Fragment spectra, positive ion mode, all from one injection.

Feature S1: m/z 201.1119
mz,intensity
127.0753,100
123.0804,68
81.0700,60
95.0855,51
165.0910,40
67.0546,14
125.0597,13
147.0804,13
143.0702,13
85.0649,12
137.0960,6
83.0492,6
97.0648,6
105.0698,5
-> Composition C10H17O4+; not identified further. Confidence 1.00. Eluted at 7.6 min.
Peak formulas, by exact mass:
  67.0546 C5H7+ (loss of C5H10O4)
  81.0700 C6H9+ (loss of C4H8O4)
  83.0492 C5H7O+ (loss of C5H10O3)
  85.0649 C5H9O+ (loss of C5H8O3)
  95.0855 C7H11+ (loss of C3H6O4)
  97.0648 C6H9O+ (loss of C4H8O3)
  105.0698 C8H9+ (loss of C2H8O4)
  123.0804 C8H11O+ (loss of C2H6O3)
  125.0597 C7H9O2+ (loss of C3H8O2)
  127.0753 C7H11O2+ (loss of C3H6O2)
  137.0960 C9H13O+ (loss of CH2O2 + H2O)
  143.0702 C7H11O3+ (loss of C3H6O)
  147.0804 C10H11O+ (loss of 3 H2O)
  165.0910 C10H13O2+ (loss of 2 H2O)

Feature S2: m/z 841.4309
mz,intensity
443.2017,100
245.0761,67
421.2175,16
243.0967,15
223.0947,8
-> Unassigned. Eluted at 7.7 min.

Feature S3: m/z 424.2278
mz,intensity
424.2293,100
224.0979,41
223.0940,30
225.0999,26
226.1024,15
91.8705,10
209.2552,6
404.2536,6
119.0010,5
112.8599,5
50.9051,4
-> No confident match or formula. Eluted at 7.7 min.

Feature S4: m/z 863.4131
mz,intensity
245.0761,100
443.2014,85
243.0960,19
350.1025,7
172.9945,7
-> No annotation. Eluted at 7.7 min.

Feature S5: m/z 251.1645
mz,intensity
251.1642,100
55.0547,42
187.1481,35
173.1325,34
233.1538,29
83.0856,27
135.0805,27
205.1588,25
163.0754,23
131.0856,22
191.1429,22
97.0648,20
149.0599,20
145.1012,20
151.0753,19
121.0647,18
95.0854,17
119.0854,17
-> Composition C15H23O3+; not identified further. Confidence 1.00. Eluted at 7.9 min.
Peak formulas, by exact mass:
  55.0547 C4H7+ (loss of C11H16O3)
  83.0856 C6H11+ (loss of C9H12O3)
  95.0854 C7H11+ (loss of C8H12O3)
  97.0648 C6H9O+ (loss of C9H14O2)
  119.0854 C9H11+ (loss of C6H12O3)
  121.0647 C8H9O+ (loss of C7H14O2)
  131.0856 C10H11+ (loss of C5H12O3)
  135.0805 C9H11O+ (loss of C6H12O2)
  145.1012 C11H13+ (loss of C4H10O3)
  149.0599 C9H9O2+ (loss of C6H14O)
  151.0753 C9H11O2+ (loss of C6H12O)
  163.0754 C10H11O2+ (loss of C5H12O)
  173.1325 C13H17+ (loss of C2H6O3)
  187.1481 C14H19+ (loss of CH2O2 + H2O)
  191.1429 C13H19O+ (loss of C2H4O2)
  205.1588 C14H21O+ (loss of CH2O2)
  233.1538 C15H21O2+ (loss of H2O)
  251.1642 C15H23O3+ precursor

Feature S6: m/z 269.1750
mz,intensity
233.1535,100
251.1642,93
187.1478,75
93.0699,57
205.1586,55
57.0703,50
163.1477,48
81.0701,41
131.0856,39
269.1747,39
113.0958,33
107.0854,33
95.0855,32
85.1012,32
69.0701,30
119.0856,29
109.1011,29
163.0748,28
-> Likely formula C15H24O4 ([M+H]+, ion C15H25O4+). Confidence 0.74. Eluted at 7.9 min.
Peak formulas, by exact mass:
  57.0703 C4H9+
  69.0701 C5H9+
  81.0701 C6H9+ (loss of C9H16O4)
  85.1012 C6H13+ (loss of C9H12O4)
  93.0699 C7H9+ (loss of C8H16O4)
  95.0855 C7H11+ (loss of C8H14O4)
  107.0854 C8H11+ (loss of C7H14O4)
  109.1011 C8H13+ (loss of C7H12O4)
  113.0958 C7H13O+ (loss of C8H12O3)
  119.0856 C9H11+ (loss of C6H14O4)
  131.0856 C10H11+ (loss of C5H14O4)
  163.1477 C12H19+ (loss of C3H6O4)
  187.1478 C14H19+ (loss of CH6O4)
  205.1586 C14H21O+ (loss of CH2O2 + H2O)
  233.1535 C15H21O2+ (loss of 2 H2O)
  251.1642 C15H23O3+ (loss of H2O)
  269.1747 C15H25O4+ precursor

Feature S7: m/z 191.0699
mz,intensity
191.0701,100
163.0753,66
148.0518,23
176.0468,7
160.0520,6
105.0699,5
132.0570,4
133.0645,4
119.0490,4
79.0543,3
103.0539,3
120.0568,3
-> Composition C11H11O3+; not identified further. Class: Cinnamic acids and derivatives. May be an in-source fragment. Confidence 1.00. Eluted at 7.9 min.
Peak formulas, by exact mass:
  79.0543 C6H7+ (loss of C5H4O3)
  103.0539 C8H7+ (loss of C3H4O3)
  105.0699 C8H9+ (loss of C3H2O3)
  119.0490 C8H7O+ (loss of C3H4O2)
  133.0645 C9H9O+ (loss of C2H2O2)
  148.0518 C9H8O2+•
  163.0753 C10H11O2+ (loss of CO)
  176.0468 C10H8O3+•
  191.0701 C11H11O3+ precursor

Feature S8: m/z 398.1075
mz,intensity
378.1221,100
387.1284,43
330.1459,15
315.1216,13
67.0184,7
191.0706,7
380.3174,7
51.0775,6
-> Not annotated. Eluted at 8.0 min.

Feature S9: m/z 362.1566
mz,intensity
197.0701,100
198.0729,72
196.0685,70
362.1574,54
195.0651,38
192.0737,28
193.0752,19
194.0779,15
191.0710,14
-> Unknown. Eluted at 8.0 min.

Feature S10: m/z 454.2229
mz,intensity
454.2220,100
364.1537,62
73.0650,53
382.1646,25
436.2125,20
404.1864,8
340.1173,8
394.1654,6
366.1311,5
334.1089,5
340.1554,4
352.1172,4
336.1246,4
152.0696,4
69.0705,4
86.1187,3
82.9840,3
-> Ion formula probably C26H32NO6+. Confidence 0.88. Eluted at 8.3 min.
Peak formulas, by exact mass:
  69.0705 C5H9+
  73.0650 C4H9O+
  152.0696 C8H10NO2+
  340.1173 C19H18NO5+ (loss of C7H14O)
  340.1554 C20H22NO4+ (loss of C6H10O2)
  352.1172 C20H18NO5+ (loss of C6H14O)
  364.1537 C22H22NO4+ (loss of C4H10O2)
  382.1646 C22H24NO5+ (loss of C4H8O)
  394.1654 C23H24NO5+ (loss of C3H8O)
  404.1864 C25H26NO4+ (loss of CH6O2)
  436.2125 C26H30NO5+ (loss of H2O)
  454.2220 C26H32NO6+ precursor

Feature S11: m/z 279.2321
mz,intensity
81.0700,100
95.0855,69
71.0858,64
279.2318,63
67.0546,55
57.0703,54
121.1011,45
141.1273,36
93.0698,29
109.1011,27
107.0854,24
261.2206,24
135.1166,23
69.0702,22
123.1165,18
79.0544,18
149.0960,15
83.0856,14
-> Composition C18H31O2+; not identified further. Confidence 1.00. Eluted at 8.3 min.
Peak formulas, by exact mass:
  57.0703 C4H9+
  67.0546 C5H7+
  69.0702 C5H9+
  71.0858 C5H11+
  79.0544 C6H7+
  81.0700 C6H9+ (loss of C12H22O2)
  83.0856 C6H11+ (loss of C12H20O2)
  93.0698 C7H9+ (loss of C11H22O2)
  95.0855 C7H11+ (loss of C11H20O2)
  107.0854 C8H11+ (loss of C10H20O2)
  109.1011 C8H13+ (loss of C10H18O2)
  121.1011 C9H13+ (loss of C9H18O2)
  123.1165 C9H15+ (loss of C9H16O2)
  135.1166 C10H15+ (loss of C8H16O2)
  141.1273 C9H17O+ (loss of C9H14O)
  149.0960 C10H13O+ (loss of C8H18O)
  261.2206 C18H29O+ (loss of H2O)
  279.2318 C18H31O2+ precursor

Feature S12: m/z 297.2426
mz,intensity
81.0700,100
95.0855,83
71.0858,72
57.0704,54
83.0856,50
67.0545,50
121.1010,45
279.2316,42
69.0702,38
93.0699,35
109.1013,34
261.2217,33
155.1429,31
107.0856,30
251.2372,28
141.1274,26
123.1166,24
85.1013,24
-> Composition C18H33O3+; not identified further. Confidence 1.00. Eluted at 8.3 min.
Peak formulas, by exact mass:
  57.0704 C4H9+
  67.0545 C5H7+
  69.0702 C5H9+
  71.0858 C5H11+
  81.0700 C6H9+
  83.0856 C6H11+
  85.1013 C6H13+
  93.0699 C7H9+
  95.0855 C7H11+
  107.0856 C8H11+ (loss of C10H22O3)
  109.1013 C8H13+ (loss of C10H20O3)
  121.1010 C9H13+ (loss of C9H20O3)
  123.1166 C9H15+ (loss of C9H18O3)
  141.1274 C9H17O+ (loss of C9H16O2)
  155.1429 C10H19O+ (loss of C8H14O2)
  251.2372 C17H31O+ (loss of CH2O2)
  261.2217 C18H29O+ (loss of 2 H2O)
  279.2316 C18H31O2+ (loss of H2O)

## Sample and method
Instrument: Q Exactive
Preparation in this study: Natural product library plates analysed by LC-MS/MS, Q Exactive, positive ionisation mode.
Sample metadata: method: Q Exactive, positive mode; material: natural product library plate
Study: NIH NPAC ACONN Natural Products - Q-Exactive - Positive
